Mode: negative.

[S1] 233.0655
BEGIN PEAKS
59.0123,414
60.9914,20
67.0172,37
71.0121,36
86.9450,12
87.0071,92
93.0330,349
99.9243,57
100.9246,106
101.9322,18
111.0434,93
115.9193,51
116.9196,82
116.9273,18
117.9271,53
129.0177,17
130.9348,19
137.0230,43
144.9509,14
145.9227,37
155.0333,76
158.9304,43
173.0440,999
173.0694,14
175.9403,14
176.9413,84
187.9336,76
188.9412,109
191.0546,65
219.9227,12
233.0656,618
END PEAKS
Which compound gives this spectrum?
Composition C9H13O7-; not identified further. Likely class: Organooxygen compounds. (p = 1.00). RT 8.5 min. Energy setting: 30.
Peaks: 59.0123: C2H3O2- (C7H10O5 lost) | 87.0071: C3H3O3- (C6H10O4 lost) | 93.0330: C6H5O- (C3H8O6 lost) | 111.0434: C6H7O2- (C3H6O5 lost) | 137.0230: C7H5O3- (C2H8O4 lost) | 155.0333: C7H7O4- (C2H6O3 lost) | 173.0440: C7H9O5- (C2H4O2 lost) | 191.0546: C7H11O6- (C2H2O lost) | 233.0656: C9H13O7- (precursor)

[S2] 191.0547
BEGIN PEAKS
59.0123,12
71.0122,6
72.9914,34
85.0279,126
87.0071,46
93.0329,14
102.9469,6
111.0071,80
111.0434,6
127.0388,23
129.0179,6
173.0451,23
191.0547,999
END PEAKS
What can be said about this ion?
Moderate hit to Quinic acid, C1(O)CC(O)(C(=O)O)CC(O)C1O; C7H12O6 as [M-H]-. The formula is firmer than the structure. Class: Organic oxygen compounds / Organooxygen compounds. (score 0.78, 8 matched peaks). RT 8.5 min. Energy setting: 30.
Peaks: 59.0123: C2H3O2- (C5H8O4 lost) | 71.0122: C3H3O2- (C4H8O4 lost) | 85.0279: C4H5O2- (C3H6O4 lost) | 87.0071: C3H3O3- (C4H8O3 lost) | 93.0329: C6H5O- (CH6O5 lost) | 111.0434: C6H7O2- (CH4O4 lost) | 127.0388: C6H7O3- (CH2O2 + H2O lost) | 173.0451: C7H9O5- (H2O lost) | 191.0547: C7H11O6- (precursor)

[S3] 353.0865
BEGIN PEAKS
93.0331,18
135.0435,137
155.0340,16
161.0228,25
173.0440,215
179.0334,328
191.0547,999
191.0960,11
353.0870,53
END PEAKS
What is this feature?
Neutral formula C16H18O9 ([M-H]-); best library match Chlorogenic Acid, SMILES OC1C(O)CC(O)(C(=O)O)CC1OC(=O)C=Cc1ccc(O)c(O)c1. Ambiguous: Cryptochlorogenic acid (O=C(C=Cc1ccc(O)c(O)c1)OC1C(O)CC(O)(C(=O)O)CC1O) fits too. (Organic oxygen compounds > Organooxygen compounds). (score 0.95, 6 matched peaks). RT 8.6 min. Energy setting: 30.
Peaks: 135.0435: C8H7O2- | 155.0340: C7H7O4- (C9H10O5 lost) | 161.0228: C9H5O3- (C7H12O6 lost) | 173.0440: C7H9O5- (C9H8O4 lost) | 179.0334: C9H7O4- (C7H10O5 lost) | 191.0547: C7H11O6- (C9H6O3 lost) | 353.0870: C16H17O9- (precursor)

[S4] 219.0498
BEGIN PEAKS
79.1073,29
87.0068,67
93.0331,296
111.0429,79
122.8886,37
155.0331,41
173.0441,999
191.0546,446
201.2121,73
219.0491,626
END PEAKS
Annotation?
Composition C8H11O7-; not identified further. Likely class: Organooxygen compounds. (p = 1.00). RT 8.5 min. Energy setting: 30.
Peaks: 87.0068: C3H3O3- (C5H8O4 lost) | 93.0331: C6H5O- (C2H6O6 lost) | 111.0429: C6H7O2- (C2H4O5 lost) | 155.0331: C7H7O4- (CH2O2 + H2O lost) | 173.0441: C7H9O5- (CH2O2 lost) | 191.0546: C7H11O6- (CO lost) | 219.0491: C8H11O7- (precursor)

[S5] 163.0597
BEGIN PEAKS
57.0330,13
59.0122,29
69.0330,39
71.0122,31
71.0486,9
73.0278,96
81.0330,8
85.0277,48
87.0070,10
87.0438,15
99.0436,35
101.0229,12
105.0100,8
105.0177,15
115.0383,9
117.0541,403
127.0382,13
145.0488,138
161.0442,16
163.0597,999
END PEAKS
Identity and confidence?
Composition C6H11O5-; not identified further. (p = 1.00). RT 8.5 min. Energy setting: 30.
Peaks: 59.0122: C2H3O2- (C4H8O3 lost) | 69.0330: C4H5O- (C2H6O4 lost) | 71.0122: C3H3O2- (C3H8O3 lost) | 73.0278: C3H5O2- (C3H6O3 lost) | 85.0277: C4H5O2- (C2H6O3 lost) | 99.0436: C5H7O2- (CH2O2 + H2O lost) | 117.0541: C5H9O3- (CH2O2 lost) | 145.0488: C6H9O4- (H2O lost) | 163.0597: C6H11O5- (precursor)

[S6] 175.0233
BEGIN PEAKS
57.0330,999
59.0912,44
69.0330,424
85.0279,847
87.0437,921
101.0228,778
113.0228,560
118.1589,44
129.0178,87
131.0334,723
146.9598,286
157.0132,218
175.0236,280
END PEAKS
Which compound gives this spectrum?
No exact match. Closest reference: 2-Hydroxyglutaric acid, O=C(O)CCC(O)C(=O)O ([M-H]- 147.0299), shifted by +27.9949 (+CO). Formula C6H8O6, [M-H]-. The link is tentative. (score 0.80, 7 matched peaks). RT 8.6 min. Energy setting: 30.
Peaks: 57.0330: C3H5O- (C3H2O5 lost) | 69.0330: C4H5O- (C2H2O5 lost) | 85.0279: C4H5O2- (C2H2O4 lost) | 87.0437: C4H7O2- (C2O4 lost) | 101.0228: C4H5O3- (C2H2O3 lost) | 113.0228: C5H5O3- (CH2O3 lost) | 129.0178: C5H5O4- (CH2O2 lost) | 131.0334: C5H7O4- (CO2 lost) | 157.0132: C6H5O5- (H2O lost) | 175.0236: C6H7O6- (precursor)

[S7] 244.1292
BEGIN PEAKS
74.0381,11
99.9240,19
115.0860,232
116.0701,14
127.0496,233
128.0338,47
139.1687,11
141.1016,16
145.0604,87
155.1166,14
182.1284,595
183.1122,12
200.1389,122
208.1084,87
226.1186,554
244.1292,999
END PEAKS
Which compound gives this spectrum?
Composition C10H18N3O4-; not identified further. Likely class: Carboxylic acids and derivatives. (p = 1.00). RT 8.5 min. Energy setting: 30.
Peaks: 115.0860: C5H11N2O- (C5H7NO3 lost) | 127.0496: C5H7N2O2- (C5H11NO2 lost) | 128.0338: C5H6NO3- (C5H12N2O lost) | 145.0604: C5H9N2O3- (C5H9NO lost) | 182.1284: C9H16N3O- (CH2O3 lost) | 200.1389: C9H18N3O2- (CO2 lost) | 208.1084: C10H14N3O2- (2 H2O lost) | 226.1186: C10H16N3O3- (H2O lost) | 244.1292: C10H18N3O4- (precursor)

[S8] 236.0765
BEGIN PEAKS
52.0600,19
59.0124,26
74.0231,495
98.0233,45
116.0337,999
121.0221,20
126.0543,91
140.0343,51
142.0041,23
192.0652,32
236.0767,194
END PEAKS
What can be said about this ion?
C8H14NO7-; most likely C8H15NO7 as [M-H]-. No structure assigned. Likely class: Carboxylic acids and derivatives. (p = 0.99). RT 8.5 min. Energy setting: 30.
Peaks: 74.0231: C2H4NO2- (C6H10O5 lost) | 98.0233: C4H4NO2- (C4H10O5 lost) | 116.0337: C4H6NO3- (C4H8O4 lost) | 126.0543: C6H8NO2- (C2H6O5 lost) | 140.0343: C6H6NO3- (C2H8O4 lost) | 236.0767: C8H14NO7- (precursor)
Chance of each structure for C8H15NO7 [M-H]-: N-acetyl-glucosaminic acid, CC(=O)NC(C(=O)O)C(O)C(O)C(O)CO, p=37% | NC(C(=O)O)C1OC(CO)C(O)C(O)C1O, p=7% | O=C(O)CNC1OC(CO)C(O)C(O)C1O, p=7% | something else, p=49%

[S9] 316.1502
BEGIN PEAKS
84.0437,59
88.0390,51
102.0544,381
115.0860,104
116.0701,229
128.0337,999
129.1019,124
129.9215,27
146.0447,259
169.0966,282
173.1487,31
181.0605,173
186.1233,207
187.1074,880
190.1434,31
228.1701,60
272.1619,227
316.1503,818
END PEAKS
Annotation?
C13H22N3O6-; most likely C13H23N3O6 as [M-H]-. No structure assigned. Likely class: Polypeptides. (p = 0.97). RT 8.5 min. Energy setting: 30.
Peaks: 84.0437: C4H6NO- | 88.0390: C3H6NO2- | 102.0544: C4H8NO2- | 115.0860: C5H11N2O- | 116.0701: C5H10NO2- | 128.0337: C5H6NO3- (C8H16N2O3 lost) | 129.1019: C6H13N2O- (C7H9NO5 lost) | 146.0447: C5H8NO4- (C8H14N2O2 lost) | 169.0966: C8H13N2O2- (C5H9NO4 lost) | 181.0605: C8H9N2O3- (C5H13NO3 lost) | 186.1233: C8H16N3O2- (C5H6O4 lost) | 187.1074: C8H15N2O3- (C5H7NO3 lost) | 228.1701: C11H22N3O2- (C2O4 lost) | 316.1503: C13H22N3O6- (precursor)
Chance of each structure for C13H23N3O6 [M-H]-: Ala-Val-Glu, CC(N)C(=O)NC(C(=O)NC(CCC(=O)O)C(=O)O)C(C)C, p=46% | something else, p=54%

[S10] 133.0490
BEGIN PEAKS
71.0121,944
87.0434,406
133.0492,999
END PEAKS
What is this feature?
Composition C5H9O4-; not identified further. (p = 0.91). RT 8.5 min. Energy setting: 30.
Peaks: 71.0121: C3H3O2- (C2H6O2 lost) | 87.0434: C4H7O2- (CH2O2 lost) | 133.0492: C5H9O4- (precursor)

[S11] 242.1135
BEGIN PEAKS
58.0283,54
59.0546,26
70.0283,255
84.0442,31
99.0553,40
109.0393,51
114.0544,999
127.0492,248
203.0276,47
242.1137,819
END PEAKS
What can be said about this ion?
Composition C10H16N3O4-; not identified further. Likely class: Carboxylic acids and derivatives. May be an in-source fragment. (p = 1.00). RT 8.6 min. Energy setting: 30.
Peaks: 58.0283: C2H4NO- (C8H12N2O3 lost) | 70.0283: C3H4NO- (C7H12N2O3 lost) | 109.0393: C5H5N2O- (C5H11NO3 lost) | 114.0544: C5H8NO2- (C5H8N2O2 lost) | 127.0492: C5H7N2O2- (C5H9NO2 lost) | 242.1137: C10H16N3O4- (precursor)

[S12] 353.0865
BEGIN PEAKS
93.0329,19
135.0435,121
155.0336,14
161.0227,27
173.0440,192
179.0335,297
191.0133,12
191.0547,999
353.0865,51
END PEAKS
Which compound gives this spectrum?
Neutral formula C16H18O9 ([M-H]-); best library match Chlorogenic Acid, SMILES O=C(C=Cc1ccc(O)c(O)c1)OC1CC(O)(C(=O)O)CC(O)C1O. Alternative with the same formula: Cryptochlorogenic acid (O=C(C=Cc1ccc(O)c(O)c1)OC1C(O)CC(O)(C(=O)O)CC1O). Class: Organic oxygen compounds > Organooxygen compounds. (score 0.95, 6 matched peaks). RT 8.5 min. Energy setting: 30.
Peaks: 135.0435: C8H7O2- | 155.0336: C7H7O4- (C9H10O5 lost) | 161.0227: C9H5O3- (C7H12O6 lost) | 173.0440: C7H9O5- (C9H8O4 lost) | 179.0335: C9H7O4- (C7H10O5 lost) | 191.0547: C7H11O6- (C9H6O3 lost) | 353.0865: C16H17O9- (precursor)

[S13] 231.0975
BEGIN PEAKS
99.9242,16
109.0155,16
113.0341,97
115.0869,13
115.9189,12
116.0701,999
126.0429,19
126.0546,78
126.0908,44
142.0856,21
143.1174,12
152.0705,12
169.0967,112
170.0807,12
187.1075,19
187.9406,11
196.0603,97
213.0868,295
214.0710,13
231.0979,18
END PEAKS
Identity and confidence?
Composition C9H15N2O5-; not identified further. Likely class: Carboxylic acids and derivatives. (p = 1.00). RT 8.6 min. Energy setting: 30.
Peaks: 113.0341: C4H5N2O2- (C5H10O3 lost) | 116.0701: C5H10NO2- (C4H5NO3 lost) | 126.0546: C6H8NO2- (C3H7NO3 lost) | 126.0908: C7H12NO- (C2H3NO4 lost) | 169.0967: C8H13N2O2- (CH2O3 lost) | 196.0603: C9H10NO4- (H2O + NH3 lost) | 213.0868: C9H13N2O4- (H2O lost) | 231.0979: C9H15N2O5- (precursor)

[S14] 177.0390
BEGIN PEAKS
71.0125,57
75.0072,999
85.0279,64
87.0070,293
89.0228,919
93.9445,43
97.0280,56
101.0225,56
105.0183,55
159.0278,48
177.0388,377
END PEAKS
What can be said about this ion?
Level 3: related to the [M-H]- ion of Threonic acid, O=C(O)C(O)C(O)CO, with +C2H2O (+42.0106 Da). Formula C6H10O6, [M-H]-. The scaffold is a hypothesis. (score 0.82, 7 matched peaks). RT 8.6 min. Energy setting: 30.
Peaks: 71.0125: C3H3O2- (C3H6O4 lost) | 75.0072: C2H3O3- (C4H6O3 lost) | 85.0279: C4H5O2- (C2H4O4 lost) | 87.0070: C3H3O3- (C3H6O3 lost) | 89.0228: C3H5O3- (C3H4O3 lost) | 97.0280: C5H5O2- (CH4O4 lost) | 101.0225: C4H5O3- (C2H4O3 lost) | 159.0278: C6H7O5- (H2O lost) | 177.0388: C6H9O6- (precursor)

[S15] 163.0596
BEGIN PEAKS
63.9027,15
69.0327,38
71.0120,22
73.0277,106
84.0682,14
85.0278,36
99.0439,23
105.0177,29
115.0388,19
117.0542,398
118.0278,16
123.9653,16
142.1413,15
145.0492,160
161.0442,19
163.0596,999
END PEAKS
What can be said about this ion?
Composition C6H11O5-; not identified further. (p = 1.00). RT 8.6 min. Energy setting: 30.
Peaks: 69.0327: C4H5O- (C2H6O4 lost) | 71.0120: C3H3O2- (C3H8O3 lost) | 73.0277: C3H5O2- (C3H6O3 lost) | 85.0278: C4H5O2- (C2H6O3 lost) | 99.0439: C5H7O2- (CH2O2 + H2O lost) | 105.0177: C3H5O4- (C3H6O lost) | 115.0388: C5H7O3- (CH4O2 lost) | 117.0542: C5H9O3- (CH2O2 lost) | 145.0492: C6H9O4- (H2O lost) | 163.0596: C6H11O5- (precursor)

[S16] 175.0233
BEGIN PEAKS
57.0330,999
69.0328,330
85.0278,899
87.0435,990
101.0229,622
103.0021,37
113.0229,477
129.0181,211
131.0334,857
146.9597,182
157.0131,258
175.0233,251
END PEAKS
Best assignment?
Level 3: related to the [M-H]- ion of 2-Hydroxyglutaric acid, O=C(O)CCC(O)C(=O)O, with +CO (+27.9949 Da). Likely C6H8O6, observed as [M-H]-. The scaffold is a hypothesis. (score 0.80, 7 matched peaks). RT 8.5 min. Energy setting: 30.
Peaks: 57.0330: C3H5O- (C3H2O5 lost) | 69.0328: C4H5O- (C2H2O5 lost) | 85.0278: C4H5O2- (C2H2O4 lost) | 87.0435: C4H7O2- (C2O4 lost) | 101.0229: C4H5O3- (C2H2O3 lost) | 113.0229: C5H5O3- (CH2O3 lost) | 129.0181: C5H5O4- (CH2O2 lost) | 131.0334: C5H7O4- (CO2 lost) | 157.0131: C6H5O5- (H2O lost) | 175.0233: C6H7O6- (precursor)

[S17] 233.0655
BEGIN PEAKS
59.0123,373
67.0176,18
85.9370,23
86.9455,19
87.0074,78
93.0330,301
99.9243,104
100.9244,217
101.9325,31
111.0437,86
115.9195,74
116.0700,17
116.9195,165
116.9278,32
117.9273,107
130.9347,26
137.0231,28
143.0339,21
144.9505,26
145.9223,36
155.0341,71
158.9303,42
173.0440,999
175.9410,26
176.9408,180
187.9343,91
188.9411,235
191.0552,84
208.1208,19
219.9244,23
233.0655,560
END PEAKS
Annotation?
Composition C9H13O7-; not identified further. Likely class: Organooxygen compounds. (p = 1.00). RT 8.6 min. Energy setting: 30.
Peaks: 59.0123: C2H3O2- (C7H10O5 lost) | 87.0074: C3H3O3- (C6H10O4 lost) | 93.0330: C6H5O- (C3H8O6 lost) | 111.0437: C6H7O2- (C3H6O5 lost) | 155.0341: C7H7O4- (C2H6O3 lost) | 173.0440: C7H9O5- (C2H4O2 lost) | 191.0552: C7H11O6- (C2H2O lost) | 233.0655: C9H13O7- (precursor)

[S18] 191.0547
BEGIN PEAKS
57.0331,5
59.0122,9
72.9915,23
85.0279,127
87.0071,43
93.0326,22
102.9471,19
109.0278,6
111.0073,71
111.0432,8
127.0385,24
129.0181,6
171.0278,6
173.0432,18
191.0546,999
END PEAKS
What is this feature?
Level 3: C7H12O6 | [M-H]- | Quinic acid or isomer | O=C(O)C1(O)CC(O)C(O)C(O)C1. Class: Organooxygen compounds. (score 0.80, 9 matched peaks). RT 8.6 min. Energy setting: 30.
Peaks: 59.0122: C2H3O2- (C5H8O4 lost) | 85.0279: C4H5O2- (C3H6O4 lost) | 87.0071: C3H3O3- (C4H8O3 lost) | 93.0326: C6H5O- (CH6O5 lost) | 109.0278: C6H5O2- (CH6O4 lost) | 111.0432: C6H7O2- (CH4O4 lost) | 127.0385: C6H7O3- (CH2O2 + H2O lost) | 173.0432: C7H9O5- (H2O lost) | 191.0546: C7H11O6- (precursor)

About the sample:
Organism: Homo sapiens
Acquired on: Thermo Q Exactive Plus Orbitrap
Preparation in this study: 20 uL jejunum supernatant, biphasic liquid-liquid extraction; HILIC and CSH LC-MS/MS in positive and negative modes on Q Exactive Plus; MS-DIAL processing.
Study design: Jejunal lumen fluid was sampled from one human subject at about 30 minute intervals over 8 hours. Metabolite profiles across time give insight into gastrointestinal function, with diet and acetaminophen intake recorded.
Material: jejunum lumen supernatant
Method: HILIC, negative mode
Time: time point 13
This injection: factor: Time point 13
Data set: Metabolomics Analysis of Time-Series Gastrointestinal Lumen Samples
